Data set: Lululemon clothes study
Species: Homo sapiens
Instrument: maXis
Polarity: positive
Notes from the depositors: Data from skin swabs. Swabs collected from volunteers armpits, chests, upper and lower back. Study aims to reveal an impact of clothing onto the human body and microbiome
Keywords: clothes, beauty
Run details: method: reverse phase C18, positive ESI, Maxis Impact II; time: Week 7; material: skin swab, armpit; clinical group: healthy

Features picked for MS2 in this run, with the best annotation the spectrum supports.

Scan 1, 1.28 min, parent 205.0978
# dominant (>70%)
188.0714 [C11H10NO2+ loss of NH3]
# minor (10-30%)
146.0615 [C9H8NO+ loss of C2H5NO], 189.0746, 205.0980 [C11H13N2O2+ (precursor)]
# trace (<10%)
132.0819 [C9H10N+ loss of C2H3NO2], 144.0805 [C10H10N+ loss of CH3NO2], 147.0664, 159.0924 [C10H11N2+ loss of CH2O2]
Call: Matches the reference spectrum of Tryptophan. Formula C11H12N2O2, ion [M+H]+, structure [nH]1cc(CC(N)C(=O)O)c2ccccc12. Alternative with the same formula: O=C(O)CNCc1c[nH]c2ccccc12.

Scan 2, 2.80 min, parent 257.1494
# dominant (>70%)
111.0813 [C7H11O+]
# major (30-70%)
129.0664 [C5H9N2O2+], 257.1491 [C12H21N2O4+ (precursor)]
# minor (10-30%)
112.0824, 147.0768 [C5H11N2O3+], 240.1230 [C12H18NO4+ loss of NH3]
# trace (<10%)
84.0445, 93.0681, 95.0846, 101.0467, 101.0525, 101.0718 [C4H9N2O+], 102.0740, 111.0402, 123.0807, 124.0038, 130.0538, 130.0735, 202.2047, 204.0182, 205.1262, 226.0414, 239.0931, 239.1360, 241.1264, 249.0421
Call: Ion formula C12H21N2O4+; adduct and structure open.

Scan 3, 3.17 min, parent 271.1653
# dominant (>70%)
130.0509 [C5H8NO3+], 271.1668 [C13H23N2O4+ (precursor)]
# major (30-70%)
147.0790 [C10H11O+]
# minor (10-30%)
95.0864 [C7H11+], 98.1044, 101.0715 [C4H9N2O+], 102.0589, 129.0692 [C10H9+], 143.1287, 180.1363 [C11H18NO+ loss of C2H5NO3], 211.0745, 213.9203, 216.9368, 226.1429 [C12H20NO3+ loss of CH3NO], 231.0809, 234.9477, 254.1393 [C13H20NO4+ loss of NH3], 269.0515
# trace (<10%)
142.1227 [C8H16NO+], 231.1990, 250.0800
Call: Ion formula C13H23N2O4+; adduct and structure open.

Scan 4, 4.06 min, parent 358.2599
# dominant (>70%)
358.2585 [C19H36NO5+ (precursor)]
# major (30-70%)
155.1436 [C10H19O+]
# minor (10-30%)
85.0287 [C4H5O2+], 95.0845 [C7H11+], 96.0892, 137.1318 [C10H17+], 141.0919 [C8H13O2+], 144.1001 [C7H14NO2+], 179.1408, 185.0446 [C8H9O5+], 341.1931
# trace (<10%)
138.1435, 272.1572, 274.8678, 277.1208, 299.1847 [C16H27O5+ loss of C3H9N], 344.2125
Call: CAR 12:1;O, C19H35NO5, [M+H]+; acylcarnitine by its class-specific fragments.

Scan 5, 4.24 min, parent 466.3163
# dominant (>70%)
412.2843 [C26H38NO3+ loss of 3 H2O], 430.2980 [C26H40NO4+ loss of 2 H2O]
# major (30-70%)
413.2883
# minor (10-30%)
93.0680, 209.1320 [C16H17+], 211.1479 [C16H19+], 213.1609, 227.1792 [C17H23+], 255.2111 [C19H27+], 258.9406, 271.2119, 303.0204, 306.2042, 319.2412 [C24H31+], 337.2499 [C24H33O+], 370.2420 [C23H32NO3+ loss of C3H12O3], 410.1343, 431.3007, 445.1677, 446.1593, 448.3102 [C26H42NO5+ loss of H2O], 464.1715, 466.3164 [C26H44NO6+ (precursor)]
# trace (<10%)
155.0882, 158.0811 [C7H12NO3+], 169.1035, 183.1154 [C14H15+], 199.1592, 213.1406, 229.2080, 231.1780, 249.1111 [C14H17O4+], 252.1598 [C14H22NO3+], 254.1909 [C18H24N+], 338.2595, 397.4055
Call: Ion formula C26H44NO6+; adduct and structure open.

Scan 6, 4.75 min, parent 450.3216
# dominant (>70%)
414.3000 [C26H40NO3+ loss of 2 H2O]
# major (30-70%)
415.3040, 432.3112 [C26H42NO4+ loss of H2O]
# minor (10-30%)
175.1494 [C13H19+], 433.3142, 450.3235 [C26H44NO5+ (precursor)]
# trace (<10%)
121.1000 [C9H13+], 133.1015, 135.1177 [C10H15+], 158.0816 [C7H12NO3+], 159.1173, 161.1326 [C12H17+], 173.1322 [C13H17+], 175.1119, 189.1636 [C14H21+], 201.1650 [C15H21+], 215.1789 [C16H23+], 226.1695, 229.1972 [C17H25+], 252.1568 [C14H22NO3+], 253.1543, 254.0349, 254.1965, 255.2092, 256.2138, 257.1898 [C18H25O+], 264.1617, 265.1683, 321.2555 [C24H33+], 332.2202, 339.2653 [C24H35O+], 340.2638, 349.1545, 416.3048, 429.1592, 434.3186
Call: Level 3: C26H43NO5 | [M+H]+ | Glycoursodeoxycholic acid or isomer | C12C(O)CC3CC(O)CCC3(C)C1CCC1(C)C(C(C)CCC(=O)NCC(=O)O)CCC21

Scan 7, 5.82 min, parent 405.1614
# dominant (>70%)
405.1623 [C21H26FN2O3S+ (precursor)]
# major (30-70%)
351.1310 [C21H20FN2S+ loss of 3 H2O]
# minor (10-30%)
169.0726, 173.0024, 177.0173 [C10H6FS+], 207.1675, 222.9753, 254.9788, 258.9974, 276.9980, 286.1101, 293.9818, 297.0424, 303.1642, 304.1722, 305.1559, 327.2498, 352.1216, 353.1367, 360.1469 [C20H23FNO2S+ loss of CH3NO], 365.1490, 369.1459 [C21H22FN2OS+ loss of 2 H2O], 370.1369, 385.1584 [C21H25N2O3S+ loss of HF], 387.1532 [C21H24FN2O2S+ loss of H2O], 388.1580, 388.2445, 390.9960, 395.1456, 403.2956
# trace (<10%)
278.0131, 309.0331, 367.1454, 388.8842, 390.2009, 401.1138
Call: The ion is best explained as C21H26FN2O3S+.

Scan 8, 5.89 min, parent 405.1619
# dominant (>70%)
387.1500 [C21H24FN2O2S+ loss of H2O], 405.1606 [C21H26FN2O3S+ (precursor)]
# major (30-70%)
388.1582
# minor (10-30%)
169.0585, 205.0690, 222.9748, 254.9598, 258.9937, 273.0120, 273.0976, 278.0112, 279.1833, 283.8947, 303.1555, 309.1943, 344.1828, 351.1272, 353.1256, 358.3465, 367.3214, 370.1389, 385.1420, 386.1794, 389.2340, 393.8602, 399.1819
# trace (<10%)
249.0670, 269.1953, 277.0072 [C12H6FN2O3S+], 285.1006 [C16H14FN2O2+], 315.0628, 352.1384, 369.1456 [C21H22FN2OS+ loss of 2 H2O], 396.2509
Call: Precursor ion composition C21H26FN2O3S+; no structure assigned.

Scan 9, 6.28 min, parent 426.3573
# dominant (>70%)
426.3587 [C25H48NO4+ (precursor)]
# trace (<10%)
85.0292 [C4H5O2+], 86.0343, 96.0521, 119.0837 [C9H11+], 123.0408, 123.1226, 135.1220, 144.1024 [C7H14NO2+], 158.0484, 163.1462, 167.1436 [C11H19O+], 177.1631 [C13H21+], 196.1842, 199.1661, 213.1027, 247.2443 [C18H31+], 254.9947, 255.1633, 265.2647, 266.2584, 269.1495, 303.1763, 350.1754, 352.0449, 359.8636, 368.2897, 377.9466, 401.1738, 405.1684, 406.0026, 406.1671, 407.3438, 408.6835, 410.1765, 419.1729
Call: CAR 18:1, C25H47NO4, [M+H]+; acylcarnitine by its class-specific fragments.
